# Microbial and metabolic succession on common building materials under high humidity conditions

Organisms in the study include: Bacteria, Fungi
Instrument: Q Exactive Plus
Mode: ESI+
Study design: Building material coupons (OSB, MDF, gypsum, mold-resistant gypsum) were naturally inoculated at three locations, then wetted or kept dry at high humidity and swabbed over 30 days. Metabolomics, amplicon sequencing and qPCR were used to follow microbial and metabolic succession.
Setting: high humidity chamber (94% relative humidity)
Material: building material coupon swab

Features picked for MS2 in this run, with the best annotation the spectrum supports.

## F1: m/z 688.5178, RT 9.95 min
57.0705 (219, C4H9+), 71.0860 (147, C5H11+), 73.0651 (31), 85.1015 (85, C6H13+), 87.0444 (149, C4H7O2+), 89.0599 (999, C4H9O2+), 117.0908 (50, C6H13O2+), 133.0855 (360, C6H13O3+), 166.0046 (22), 177.1122 (92, C8H17O4+), 244.2073 (21), 368.2569 (221, C24H34NO2+), 369.2596 (179, C28H33+), 370.2547 (72), 465.2631 (23), 606.2048 (24)
-> The ion is C34H74NO12+.

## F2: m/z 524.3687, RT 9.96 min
60.0813 (23), 86.0966 (102, C5H12N+), 104.1071 (568, C5H14NO+), 184.0727 (999, C5H15NO4P+), 185.0762 (20)
-> Level 3: LPC 18:0 | C26H54NO7P | [M+H]+.

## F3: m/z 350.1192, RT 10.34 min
57.0705 (92, C4H9+), 71.0862 (101, C5H11+), 77.0235 (115), 89.0600 (141), 127.0539 (151, C10H7+), 133.0858 (41), 141.0690 (151, C11H9+), 142.0772 (300, C11H10+•), 145.0645 (999, C10H9O+), 146.0683 (42), 147.0266 (32), 151.0963 (87), 155.0599 (308), 157.0648 (36), 159.0798 (525, C11H11O+), 169.0756 (207), 191.0155 (627, C10H7O2S+), 192.0189 (26), 205.0312 (234, C11H9O2S+), 307.2328 (106), 333.0939 (491, C21H17O2S+), 334.0972 (112)
-> Ion C21H20NO2S+, likely [M+NH4]+ of C21H16O2S; structure open.
Chance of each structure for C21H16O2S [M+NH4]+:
  Cc1ccc(S(=O)(=O)c2cccc3ccccc23)c2ccccc12 (in silico) 8%
  Cc1ccc2cc(S(=O)(=O)c3ccc4ccccc4c3)ccc2c1 (in silico) 6%
  something else 86%

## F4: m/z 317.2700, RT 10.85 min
55.0549 (70, C4H7+), 57.0705 (565, C4H9+), 65.9659 (61), 67.0547 (394, C5H7+), 69.0702 (427, C5H9+), 71.0858 (564, C5H11+), 72.9198 (68), 81.0703 (632, C6H9+), 83.0859 (411, C6H11+), 85.1014 (118), 90.0233 (69), 95.0859 (999, C7H11+), 97.1016 (327, C7H13+), 109.1013 (481, C8H13+), 123.1169 (295), 148.8184 (82), 243.2309 (97), 244.1992 (74), 245.2247 (123), 299.2575 (726)
-> Level 3: C18H36O4 | [M+H]+ | 9,10-Dihydroxystearic acid or isomer | CCCCCCCCC(O)C(O)CCCCCCCC(=O)O The spectrum does not place double bonds or branches.

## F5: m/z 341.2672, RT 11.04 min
67.0549 (212, C5H7+), 69.0704 (297, C5H9+), 81.0704 (357, C6H9+), 93.0703 (173, C7H9+), 95.0858 (401, C7H11+), 97.1016 (169, C7H13+), 105.0702 (176, C8H9+), 109.1014 (271, C8H13+), 119.0856 (242, C9H11+), 121.1010 (214, C9H13+), 133.1011 (227, C10H13+), 135.1167 (169, C10H15+), 147.1163 (289, C11H15+), 161.1322 (291, C12H17+), 175.1481 (297, C13H19+), 189.1638 (244), 245.2264 (276, C18H29+), 259.2415 (999, C19H31+), 277.2514 (706, C19H33O+), 301.1420 (180), 305.2472 (375, C20H33O2+), 323.2564 (228, C20H35O3+)
-> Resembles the [M+H]+ spectrum of Neodihydroprotolichesterinic acid (CC1C(=O)OC(CCCCCCCCCC(C)(C)C)C1C(=O)O, m/z 327.2530); the precursor differs by +CH2. So [M+H]+ of C20H36O4. Most simply one more CH2 (methylated form or homolog), position undetermined. The scaffold is a hypothesis.

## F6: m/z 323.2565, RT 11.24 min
67.0545 (78, C5H7+), 69.0702 (109, C5H9+), 81.0704 (271, C6H9+), 83.0857 (71, C6H11+), 93.0702 (105, C7H9+), 95.0857 (288, C7H11+), 97.1014 (96, C7H13+), 109.1012 (97, C8H13+), 119.0854 (96, C9H11+), 123.1165 (73, C9H15+), 133.1007 (141, C10H13+), 161.1324 (94, C12H17+), 189.1128 (85), 203.1799 (95, C15H23+), 232.0162 (73), 245.2260 (109, C18H29+), 249.2562 (78, C18H33+), 259.2413 (479, C19H31+), 277.2521 (999, C19H33O+), 278.2559 (124), 305.2476 (325, C20H33O2+), 323.2569 (110, C20H35O3+ (precursor))
-> The ion is C20H35O3+.

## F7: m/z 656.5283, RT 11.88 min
57.0704 (94, C4H9+), 71.0861 (104, C5H11+), 73.0654 (71, C4H9O+), 73.9913 (48), 89.0601 (999), 133.0856 (500), 343.0968 (74), 346.3591 (68), 449.1248 (66), 482.1529 (79), 546.9164 (71)
-> Ion C34H74NO10+, likely [M+NH4]+ of C34H70O10; structure open.
Chance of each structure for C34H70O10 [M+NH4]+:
  CCCCCCCCCCCCCCCCOCCOCCOCCOCCOCCOCCOCCOCCOCCO 51%
  something else 49%

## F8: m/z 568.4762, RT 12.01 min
57.0704 (96, C4H9+), 71.0860 (98, C5H11+), 85.1015 (69, C6H13+), 88.9245 (58), 89.0600 (999), 91.9894 (62), 103.0728 (74), 133.0858 (336), 133.9051 (60), 146.8336 (66), 238.8285 (67), 255.0159 (71), 283.7833 (72), 444.6891 (101)
-> Ion C30H66NO8+, likely [M+NH4]+ of C30H62O8; structure open.
Chance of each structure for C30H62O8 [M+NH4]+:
  CCCCCCCCCCCCCCCCOCCOCCOCCOCCOCCOCCOCCO 51%
  something else 49%

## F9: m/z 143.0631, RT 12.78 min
54.0607 (46), 69.0452 (460, C3H5N2+), 75.0266 (139, C3H7S+), 115.0821 (54), 143.0634 (999, C6H11N2S+ (precursor))
-> Ion C6H11N2S+, likely [M+H]+ of C6H10N2S; structure open.
Chance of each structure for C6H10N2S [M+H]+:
  3-imidazol-1-ylpropane-1-thiol, SCCCn1ccnc1 28%
  1-imidazol-1-ylpropane-2-thiol, CC(S)Cn1ccnc1 6%
  2-pyrazol-1-ylpropane-2-thiol, CC(C)(S)n1cccn1 5%
  something else 61%

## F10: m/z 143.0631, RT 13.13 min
55.9424 (30), 69.0452 (536, C3H5N2+), 75.0264 (199, C3H7S+), 143.0630 (999, C6H11N2S+ (precursor))
-> Ion C6H11N2S+, likely [M+H]+ of C6H10N2S; structure open.
Chance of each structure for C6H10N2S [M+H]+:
  3-imidazol-1-ylpropane-1-thiol, SCCCn1ccnc1 26%
  1-imidazol-1-ylpropane-2-thiol, CC(S)Cn1ccnc1 6%
  2-pyrazol-1-ylpropane-2-thiol, CC(C)(S)n1cccn1 6%
  something else 62%

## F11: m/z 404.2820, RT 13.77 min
54.9826 (43), 59.0609 (124), 138.9846 (60), 140.0372 (999, C3H10NO3S+), 223.2429 (62, C16H31+), 249.2271 (54), 372.0930 (184)
-> Ion C21H42NO4S+, likely [M+H]+ of C21H41NO4S; structure open. Likely class: Fatty Acyls.
Chance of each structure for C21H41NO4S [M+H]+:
  2-[methyl-[(Z)-octadec-9-enoyl]amino]ethanesulfonic acid, CCCCCCCCC=CCCCCCCCC(=O)N(C)CCS(=O)(=O)O 54%
  something else 46%
